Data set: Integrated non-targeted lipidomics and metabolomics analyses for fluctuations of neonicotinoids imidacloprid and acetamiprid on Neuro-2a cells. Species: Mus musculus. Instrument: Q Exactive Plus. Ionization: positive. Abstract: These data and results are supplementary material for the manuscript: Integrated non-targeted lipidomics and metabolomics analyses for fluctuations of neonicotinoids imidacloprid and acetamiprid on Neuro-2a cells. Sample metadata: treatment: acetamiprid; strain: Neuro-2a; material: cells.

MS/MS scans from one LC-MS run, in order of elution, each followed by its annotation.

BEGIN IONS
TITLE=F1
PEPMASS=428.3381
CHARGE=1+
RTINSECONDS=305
57.0708 30 C4H9+
69.0707 82 C5H9+
71.0864 29 C5H11+
81.0706 77 C6H9+
83.0862 77 C6H11+
95.0862 100 C7H11+
97.1017 88 C7H13+
109.1017 78 C8H13+
111.1173 98 C8H15+
121.1015 47 C9H13+
123.1172 58 C9H15+
135.1172 41 C10H15+
137.1327 29 C10H17+
149.1327 30 C11H17+
301.2899 41 C22H37+ (C2H9NO5 lost)
319.3000 90 C22H39O+ (C2H7NO4 lost)
338.3425 26 C22H44NO+ (C2H2O4 lost)
359.0296 30
END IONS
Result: The ion is C24H46NO5+. Estimated probability 0.98.

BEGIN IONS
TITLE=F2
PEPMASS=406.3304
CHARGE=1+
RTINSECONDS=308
57.0708 1
71.0866 1
85.1016 1
89.0605 5
95.0863 3
98.1084 1
109.1017 3
133.0864 1
143.0705 1
149.0238 5
185.0815 1
296.2941 7
328.0142 7
330.0108 3
336.8025 1
360.3244 100 C22H43NNaO+ (CH2O2 lost)
361.3280 24
406.3331 23 precursor
END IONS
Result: The ion is C23H45NNaO3+. Another ion of the same compound would help confirm this. Estimated probability 0.91.

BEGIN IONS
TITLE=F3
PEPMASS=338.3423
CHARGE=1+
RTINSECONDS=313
57.0708 38 C4H9+
69.0708 57 C5H9+
71.0864 36 C5H11+
81.0707 44 C6H9+
83.0863 83 C6H11+
95.0862 60 C7H11+
97.1018 100 C7H13+
100.0763 30 C5H10NO+
109.1017 43 C8H13+
111.0810 26 C7H11O+
111.1174 53 C8H15+
114.0919 37 C6H12NO+
121.1017 41 C9H13+
128.1074 25 C7H14NO+
135.1172 48 C10H15+
149.1329 37 C11H17+ (C11H27NO lost)
303.3052 26 C22H39+ (H2O + NH3 lost)
338.3422 27 precursor
END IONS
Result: The ion is C22H44NO+. Estimated probability 1.00.

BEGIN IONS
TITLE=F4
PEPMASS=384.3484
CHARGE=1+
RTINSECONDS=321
69.0708 32 C5H9+
81.0707 44 C6H9+
83.0863 61 C6H11+
95.0863 50 C7H11+
97.1018 68 C7H13+
109.1018 48 C8H13+
111.1174 45 C8H15+
114.0917 32 C6H12NO+
121.1017 35 C9H13+
123.1173 30 C9H15+
135.1172 46 C10H15+
149.1328 34 C11H17+
291.2328 33
303.3055 36 C22H39+ (CH7NO3 lost)
321.3158 31 C22H41O+ (CH5NO2 lost)
324.3267 100 C21H42NO+ (C2H4O2 lost)
338.3416 50
340.2350 28
END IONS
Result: Ion C23H46NO3+, likely [M+H]+ of C23H45NO3; structure open. Estimated probability 0.92.
Candidates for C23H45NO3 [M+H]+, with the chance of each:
14% 23-amino-23-oxotricosanoic acid, NC(=O)CCCCCCCCCCCCCCCCCCCCCC(=O)O
86% something else

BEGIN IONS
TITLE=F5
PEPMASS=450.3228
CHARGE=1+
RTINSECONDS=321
57.0708 7 C4H9+
71.0864 13 C5H11+
109.1017 36 C8H13+
127.1122 100 C8H15O+
128.1155 6
149.0237 52 C8H5O3+
167.0347 8 C8H7O4+
246.0917 10
247.0992 6
358.3083 11
360.3233 5
404.3145 7
404.7019 5
422.7131 9
423.1360 5
428.1385 6
446.1525 7
450.3173 5
END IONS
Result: The ion is C26H44NO5+. Estimated probability 0.95.

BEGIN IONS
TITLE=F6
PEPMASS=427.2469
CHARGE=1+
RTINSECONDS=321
80.9486 3
81.0706 4 C6H9+
95.0860 4 C7H11+
97.1018 4 C7H13+
109.1016 7 C8H13+
123.1172 4 C9H15+
167.1047 88 C8H16NaO2+
168.1083 6
171.0057 12
189.0164 61 C8H6NaO4+
190.0198 4
301.1414 40 C16H22NaO4+ (C8H14O lost)
302.1455 4
315.1209 62 C16H20NaO5+ (C8H16 lost)
316.1241 7
319.2996 3
385.1783 3
427.2470 100 precursor
END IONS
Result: Ion C24H36NaO5+, likely [M+Na]+ of C24H36O5; structure open. Estimated probability 0.96.
Candidates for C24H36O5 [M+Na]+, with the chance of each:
8% CCCCC(CC)COC(=O)c1ccccc1C(=O)OCC(CC)CCC(C)=O (in silico)
5% 2-O-octanoyl 1-O-octyl benzene-1,2-dicarboxylate, CCCCCCCCOC(=O)c1ccccc1C(=O)OC(=O)CCCCCCC
87% something else

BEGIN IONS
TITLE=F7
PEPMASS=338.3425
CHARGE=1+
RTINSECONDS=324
57.0708 45 C4H9+
69.0707 56 C5H9+
71.0864 42 C5H11+
81.0707 43 C6H9+
83.0863 97 C6H11+
85.1020 32 C6H13+
95.0862 65 C7H11+
97.1018 100 C7H13+
100.0763 32 C5H10NO+
109.1017 46 C8H13+
111.1173 59 C8H15+
114.0918 39 C6H12NO+
121.1017 42 C9H13+
123.1173 31 C9H15+
135.1172 59 C10H15+
149.1328 38 C11H17+ (C11H27NO lost)
303.3052 30 C22H39+ (H2O + NH3 lost)
338.3421 30 precursor
END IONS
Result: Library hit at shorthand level: FA 22:1 amide | C22H43NO | [M+H]+. Co-elutes with F4, which gives this ion as a fragment: possibly formed in the source.

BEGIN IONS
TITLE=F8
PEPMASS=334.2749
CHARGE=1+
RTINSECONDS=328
71.0865 16 C5H11+
72.0453 20 C3H6NO+
81.0706 13 C6H9+
89.0605 15
95.0862 25 C7H11+
99.0811 14 C6H11O+
107.0861 12 C8H11+
109.1018 14 C8H13+
114.0919 18 C6H12NO+
133.1015 14 C10H13+
165.1279 100 C11H17O+ (C10H19NO lost)
173.1328 14 C13H17+ (C8H19NO2 lost)
182.1546 24 C11H20NO+ (C10H16O lost)
191.1438 16 C13H19O+ (C8H17NO lost)
220.1704 9 C14H22NO+ (C7H14O lost)
236.2015 26 C15H26NO+ (C6H10O lost)
289.2169 15 C19H29O2+ (C2H7N lost)
334.2753 12 precursor
END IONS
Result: Best ion formula, uncertain: C21H36NO2+. Estimated probability 0.63.

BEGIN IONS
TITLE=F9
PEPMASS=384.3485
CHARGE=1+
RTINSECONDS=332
57.0708 27 C4H9+
69.0708 29 C5H9+
71.0864 29 C5H11+
81.0707 45 C6H9+
83.0863 69 C6H11+
95.0863 50 C7H11+
97.1018 76 C7H13+
109.1018 39 C8H13+
111.1173 49 C8H15+
114.0919 32 C6H12NO+
121.1017 38 C9H13+
128.1073 25 C7H14NO+
135.1174 48 C10H15+
149.1327 32 C11H17+
303.3055 38 C22H39+ (CH7NO3 lost)
321.3163 30 C22H41O+ (CH5NO2 lost)
324.3267 100 C21H42NO+ (C2H4O2 lost)
338.3423 46 C22H44NO+ (CH2O2 lost)
END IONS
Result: The ion is C23H46NO3+. Estimated probability 0.99.

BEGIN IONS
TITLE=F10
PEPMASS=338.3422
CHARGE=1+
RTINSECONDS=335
57.0708 44 C4H9+
69.0707 58 C5H9+
71.0865 44 C5H11+
81.0707 54 C6H9+
83.0863 99 C6H11+
95.0862 67 C7H11+
97.1018 100 C7H13+
100.0764 37 C5H10NO+
109.1018 50 C8H13+
111.0810 34 C7H11O+
111.1174 60 C8H15+
114.0920 42 C6H12NO+
121.1017 41 C9H13+
123.1174 31 C9H15+
135.1172 57 C10H15+
149.1328 42 C11H17+ (C11H27NO lost)
303.3051 32 C22H39+ (H2O + NH3 lost)
338.3421 36 precursor
END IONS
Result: The ion is C22H44NO+. Estimated probability 0.98.

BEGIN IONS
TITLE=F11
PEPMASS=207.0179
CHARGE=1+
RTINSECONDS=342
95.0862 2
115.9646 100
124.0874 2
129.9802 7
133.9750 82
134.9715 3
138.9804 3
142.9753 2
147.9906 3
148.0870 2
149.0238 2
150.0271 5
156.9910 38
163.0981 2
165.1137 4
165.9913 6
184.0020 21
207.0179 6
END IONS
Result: Unknown.

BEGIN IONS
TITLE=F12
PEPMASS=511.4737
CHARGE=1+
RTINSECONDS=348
57.0708 78 C4H9+
71.0864 100 C5H11+
80.9486 14
85.1020 80 C6H13+
89.0604 21
99.1176 11 C7H15+
101.0603 48 C5H9O2+
104.1073 10
111.0446 32 C6H7O2+
113.1330 7 C8H17+
129.0551 65 C6H9O3+
133.0865 12
147.0655 61 C6H11O4+
228.2325 9
256.2640 91
283.2637 71 C18H35O2+
371.1631 44
372.1684 9
END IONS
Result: The ion is C32H63O4+. Estimated probability 0.99.
